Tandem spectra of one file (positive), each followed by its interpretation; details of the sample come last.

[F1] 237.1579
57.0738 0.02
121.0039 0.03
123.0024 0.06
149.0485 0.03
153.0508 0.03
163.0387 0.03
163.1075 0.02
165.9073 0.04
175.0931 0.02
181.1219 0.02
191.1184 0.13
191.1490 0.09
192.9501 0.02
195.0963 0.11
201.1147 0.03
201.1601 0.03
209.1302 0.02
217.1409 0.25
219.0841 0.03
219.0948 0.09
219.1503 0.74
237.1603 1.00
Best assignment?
The ion is C13H21N2O2+. Eluted at 15.7 min.
Assigned peaks: 191.1184 C11H15N2O+ (C2H6O lost); 219.1503 C13H19N2O+ (H2O lost); 237.1603 C13H21N2O2+ precursor

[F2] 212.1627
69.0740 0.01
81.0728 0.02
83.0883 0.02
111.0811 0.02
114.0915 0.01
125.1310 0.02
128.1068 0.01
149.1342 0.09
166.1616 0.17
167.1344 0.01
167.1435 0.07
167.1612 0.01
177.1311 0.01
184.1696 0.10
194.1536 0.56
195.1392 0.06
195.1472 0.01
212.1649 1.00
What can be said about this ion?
The ion is C12H22NO2+. This ion alone may not settle the call. Eluted at 15.4 min.
Assigned peaks: 167.1435 C11H19O+ (CH3NO lost); 184.1696 C11H22NO+ (CO lost); 194.1536 C12H20NO+ (H2O lost); 212.1649 C12H22NO2+ precursor

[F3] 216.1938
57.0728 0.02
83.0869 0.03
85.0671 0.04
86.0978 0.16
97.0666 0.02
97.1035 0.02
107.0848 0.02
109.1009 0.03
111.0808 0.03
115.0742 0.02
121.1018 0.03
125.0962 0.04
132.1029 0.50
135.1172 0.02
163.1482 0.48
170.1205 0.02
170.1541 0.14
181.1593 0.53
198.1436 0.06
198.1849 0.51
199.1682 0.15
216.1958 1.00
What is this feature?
The ion is C12H26NO2+. Eluted at 15.6 min.
Assigned peaks: 109.1009 C8H13+ (C4H13NO2 lost); 111.0808 C7H11O+ (C5H15NO lost); 121.1018 C9H13+ (C3H13NO2 lost); 163.1482 C12H19+ (2 H2O + NH3 lost); 170.1541 C10H20NO+ (C2H6O lost); 181.1593 C12H21O+ (H2O + NH3 lost); 198.1849 C12H24NO+ (H2O lost); 199.1682 C12H23O2+ (NH3 lost); 216.1958 C12H26NO2+ precursor

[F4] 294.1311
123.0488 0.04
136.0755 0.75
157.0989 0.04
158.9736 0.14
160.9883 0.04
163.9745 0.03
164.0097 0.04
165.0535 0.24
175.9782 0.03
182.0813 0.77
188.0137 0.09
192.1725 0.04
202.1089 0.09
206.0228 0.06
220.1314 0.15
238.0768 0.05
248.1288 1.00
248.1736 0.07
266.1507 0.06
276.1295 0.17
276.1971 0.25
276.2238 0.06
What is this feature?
C15H20NO5+; most likely C15H19NO5 as [M+H]+. No structure assigned. Likely class: Carboxylic acids and derivatives. Eluted at 15.8 min.
Assigned peaks: 136.0755 C8H10NO+ (C7H10O4 lost); 165.0535 C9H9O3+ (C6H11NO2 lost); 182.0813 C9H12NO3+ (C6H8O2 lost); 220.1314 C13H18NO2+ (C2H2O3 lost); 248.1288 C14H18NO3+ (CH2O2 lost)

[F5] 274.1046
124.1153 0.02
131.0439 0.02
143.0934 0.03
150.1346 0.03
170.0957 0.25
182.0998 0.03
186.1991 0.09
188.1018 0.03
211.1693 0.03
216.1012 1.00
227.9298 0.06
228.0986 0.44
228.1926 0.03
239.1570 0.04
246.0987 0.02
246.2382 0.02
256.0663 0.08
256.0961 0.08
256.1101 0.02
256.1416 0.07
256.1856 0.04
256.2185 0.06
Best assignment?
C15H16NO4+; most likely C15H15NO4 as [M+H]+. No structure assigned. Eluted at 15.8 min.
Chance of each structure for C15H15NO4 [M+H]+: 2-[(2-hydroxyacetyl)amino]-3-naphthalen-2-ylpropanoic acid, O=C(CO)NC(Cc1ccc2ccccc2c1)C(=O)O (in silico) (0.11); none of these (0.89)
Assigned peaks: 170.0957 C12H12N+ (C3H4O4 lost); 216.1012 C13H14NO2+ (C2H2O2 lost); 256.0961 C15H14NO3+ (H2O lost)

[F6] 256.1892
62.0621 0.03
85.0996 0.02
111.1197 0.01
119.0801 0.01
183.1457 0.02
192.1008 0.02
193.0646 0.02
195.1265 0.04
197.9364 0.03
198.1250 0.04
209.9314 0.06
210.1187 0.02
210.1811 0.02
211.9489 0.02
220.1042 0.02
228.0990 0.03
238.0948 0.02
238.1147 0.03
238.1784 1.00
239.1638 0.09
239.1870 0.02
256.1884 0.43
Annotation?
The ion is C14H26NO3+. Eluted at 15.7 min.
Assigned peaks: 238.1784 C14H24NO2+ (H2O lost); 239.1638 C14H23O3+ (NH3 lost); 256.1884 C14H26NO3+ precursor

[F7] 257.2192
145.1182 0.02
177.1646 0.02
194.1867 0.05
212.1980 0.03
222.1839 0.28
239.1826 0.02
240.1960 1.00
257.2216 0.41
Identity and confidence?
The ion is C14H29N2O2+. Likely class: Fatty Acyls. Eluted at 15.8 min.
Chance of each structure for C14H28N2O2 [M+H]+: tetradecanediamide, NC(=O)CCCCCCCCCCCCC(N)=O (0.24); none of these (0.76)
Assigned peaks: 222.1839 C14H24NO+ (H2O + NH3 lost); 240.1960 C14H26NO2+ (NH3 lost); 257.2216 C14H29N2O2+ precursor

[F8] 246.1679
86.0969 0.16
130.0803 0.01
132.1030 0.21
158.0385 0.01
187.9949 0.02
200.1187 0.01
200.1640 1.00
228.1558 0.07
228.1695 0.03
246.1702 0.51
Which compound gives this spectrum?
The ion is C12H24NO4+. Likely class: Carboxylic acids and derivatives. Eluted at 15.6 min.
Assigned peaks: 86.0969 C5H12N+ (C7H12O4 lost); 200.1640 C11H22NO2+ (CH2O2 lost); 246.1702 C12H24NO4+ precursor

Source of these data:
Sample origin: Aspergillus sydowii
Mass spectrometer: TripleTOF 5600
Treatment: 5.13 M NaCl
Method: TripleTOF 5600+ positive, Phenyl-Hexyl nanoLC
Strain: EXF-12860
Material: culture supernatant
Time: 4 days
Dataset: Untargeted Metabolomics of cell-free extracts from Aspergillus sydowii grown under low- and high-salt conditions
Tags: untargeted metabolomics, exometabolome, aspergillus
